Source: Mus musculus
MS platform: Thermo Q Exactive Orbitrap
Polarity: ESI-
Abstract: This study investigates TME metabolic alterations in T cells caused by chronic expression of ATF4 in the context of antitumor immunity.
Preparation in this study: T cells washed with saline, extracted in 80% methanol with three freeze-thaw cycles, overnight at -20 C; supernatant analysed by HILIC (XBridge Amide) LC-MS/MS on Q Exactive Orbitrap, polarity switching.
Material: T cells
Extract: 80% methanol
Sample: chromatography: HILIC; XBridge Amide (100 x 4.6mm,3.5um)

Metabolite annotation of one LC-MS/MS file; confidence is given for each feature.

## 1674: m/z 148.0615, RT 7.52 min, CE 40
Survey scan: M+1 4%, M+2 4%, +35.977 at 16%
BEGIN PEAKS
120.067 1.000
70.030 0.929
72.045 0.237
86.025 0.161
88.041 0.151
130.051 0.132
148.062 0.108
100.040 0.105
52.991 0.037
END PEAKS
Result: Composition C5H10NO4-; not identified further.
Assigned peaks: 70.030 C3H4NO- (loss of C2H6O3); 72.045 C3H6NO- (loss of C2H4O3); 86.025 C3H4NO2- (loss of C2H6O2); 88.041 C3H6NO2- (loss of C2H4O2); 100.040 C4H6NO2- (loss of CH4O2); 120.067 C4H10NO3- (loss of CO); 130.051 C5H8NO3- (loss of H2O); 148.062 C5H10NO4- (precursor)

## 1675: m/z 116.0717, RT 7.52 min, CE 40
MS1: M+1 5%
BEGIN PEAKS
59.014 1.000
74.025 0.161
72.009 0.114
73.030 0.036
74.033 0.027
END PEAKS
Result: Composition C5H10NO2-; not identified further.
Assigned peaks: 59.014 C2H3O2- (loss of C3H7N); 72.009 C2H2NO2- (loss of C3H8); 74.025 C2H4NO2- (loss of C3H6)

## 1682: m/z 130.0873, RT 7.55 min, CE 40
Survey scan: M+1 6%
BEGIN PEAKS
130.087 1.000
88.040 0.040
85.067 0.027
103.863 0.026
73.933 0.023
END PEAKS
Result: Composition C6H12NO2-; not identified further.
Assigned peaks: 85.067 C5H9O- (loss of CH3NO); 88.040 C3H6NO2- (loss of C3H6); 130.087 C6H12NO2- (precursor)

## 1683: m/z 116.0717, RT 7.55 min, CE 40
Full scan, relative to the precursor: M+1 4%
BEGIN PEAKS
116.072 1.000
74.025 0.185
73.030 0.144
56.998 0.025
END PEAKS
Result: Composition C5H10NO2-; not identified further.
Assigned peaks: 56.998 C2HO2- (loss of C3H9N); 73.030 C3H5O2- (loss of C2H5N); 74.025 C2H4NO2- (loss of C3H6); 116.072 C5H10NO2- (precursor)

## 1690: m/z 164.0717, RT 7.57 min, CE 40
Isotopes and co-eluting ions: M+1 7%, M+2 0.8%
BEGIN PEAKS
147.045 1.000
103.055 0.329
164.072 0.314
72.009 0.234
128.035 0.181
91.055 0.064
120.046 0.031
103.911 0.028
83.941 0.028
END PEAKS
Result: [M-H]- of C9H11NO2: Phenylalanine, NC(Cc1ccccc1)C(=O)O.
Candidates for C9H11NO2 [M-H]-, with the chance of each: Phenylalanine, NC(Cc1ccccc1)C(=O)O, p=0.95; other, p=0.05
Assigned peaks: 72.009 C2H2NO2- (loss of C7H8); 91.055 C7H7- from *Cc1ccccc1; 103.055 C8H7- (loss of CH3NO2); 147.045 C9H7O2- (loss of NH3); 164.072 C9H10NO2- (precursor)

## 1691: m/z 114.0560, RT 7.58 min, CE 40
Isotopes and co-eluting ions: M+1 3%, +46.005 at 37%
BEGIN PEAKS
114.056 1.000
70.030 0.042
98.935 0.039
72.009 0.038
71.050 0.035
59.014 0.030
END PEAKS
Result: Composition C5H8NO2-; not identified further.
Assigned peaks: 59.014 C2H3O2- (loss of C3H5N); 70.030 C3H4NO- (loss of C2H4O); 71.050 C4H7O- (loss of HNCO); 72.009 C2H2NO2- (loss of C3H6); 114.056 C5H8NO2- (precursor)

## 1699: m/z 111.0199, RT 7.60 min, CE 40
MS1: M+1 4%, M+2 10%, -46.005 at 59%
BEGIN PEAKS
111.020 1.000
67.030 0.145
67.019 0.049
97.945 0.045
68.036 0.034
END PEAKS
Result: Composition C4H3N2O2-; not identified further.
Assigned peaks: 67.030 C3H3N2- (loss of CO2); 111.020 C4H3N2O2- (precursor)

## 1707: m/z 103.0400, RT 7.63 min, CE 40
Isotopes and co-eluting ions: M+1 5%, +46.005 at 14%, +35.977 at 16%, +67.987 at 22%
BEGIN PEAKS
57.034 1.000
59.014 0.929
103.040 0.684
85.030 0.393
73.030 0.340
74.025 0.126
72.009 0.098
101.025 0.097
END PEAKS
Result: Composition C4H7O3-; not identified further.
Assigned peaks: 57.034 C3H5O- (loss of CH2O2); 59.014 C2H3O2- (loss of C2H4O); 73.030 C3H5O2- (loss of CH2O); 85.030 C4H5O2- (loss of H2O); 103.040 C4H7O3- (precursor)

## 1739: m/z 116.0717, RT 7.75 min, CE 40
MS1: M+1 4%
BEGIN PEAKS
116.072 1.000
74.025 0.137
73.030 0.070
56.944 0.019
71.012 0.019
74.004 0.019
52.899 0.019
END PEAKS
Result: Composition C5H10NO2-; not identified further.
Assigned peaks: 73.030 C3H5O2- (loss of C2H5N); 74.025 C2H4NO2- (loss of C3H6); 116.072 C5H10NO2- (precursor)

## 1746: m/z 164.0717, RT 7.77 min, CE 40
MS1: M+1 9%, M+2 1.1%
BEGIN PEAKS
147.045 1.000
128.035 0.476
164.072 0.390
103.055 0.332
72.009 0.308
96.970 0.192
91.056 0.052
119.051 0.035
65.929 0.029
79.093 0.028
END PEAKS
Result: [M-H]- of C9H11NO2: Phenylalanine, NC(Cc1ccccc1)C(=O)O.
Candidates for C9H11NO2 [M-H]-, with the chance of each: Phenylalanine, NC(Cc1ccccc1)C(=O)O, p=0.94; other, p=0.06
Assigned peaks: 72.009 C2H2NO2- (loss of C7H8); 91.056 C7H7- from *Cc1ccccc1; 103.055 C8H7- (loss of CH3NO2); 147.045 C9H7O2- (loss of NH3); 164.072 C9H10NO2- (precursor)

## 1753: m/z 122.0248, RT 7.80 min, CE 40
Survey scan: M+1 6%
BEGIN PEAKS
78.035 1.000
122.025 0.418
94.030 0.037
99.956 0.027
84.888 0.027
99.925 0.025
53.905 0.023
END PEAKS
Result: Likely formula C6H5NO2 ([M-H]-, ion C6H4NO2-).
Candidates for C6H5NO2 [M-H]-, with the chance of each: nicotinic acid, O=C(O)c1cccnc1, p=0.18; Isonicotinic acid, O=C(O)c1ccncc1, p=0.10; other, p=0.72
Assigned peaks: 78.035 C5H4N- (loss of CO2); 122.025 C6H4NO2- (precursor)

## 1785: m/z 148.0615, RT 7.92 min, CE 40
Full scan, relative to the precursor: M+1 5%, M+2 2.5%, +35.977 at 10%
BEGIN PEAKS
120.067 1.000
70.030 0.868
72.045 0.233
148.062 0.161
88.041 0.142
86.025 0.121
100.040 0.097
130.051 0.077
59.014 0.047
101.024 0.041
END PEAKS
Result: Composition C5H10NO4-; not identified further.
Assigned peaks: 59.014 C2H3O2- (loss of C3H7NO2); 70.030 C3H4NO- (loss of C2H6O3); 72.045 C3H6NO- (loss of C2H4O3); 86.025 C3H4NO2- (loss of C2H6O2); 88.041 C3H6NO2- (loss of C2H4O2); 100.040 C4H6NO2- (loss of CH4O2); 101.024 C4H5O3- (loss of CH5NO); 120.067 C4H10NO3- (loss of CO); 130.051 C5H8NO3- (loss of H2O); 148.062 C5H10NO4- (precursor)
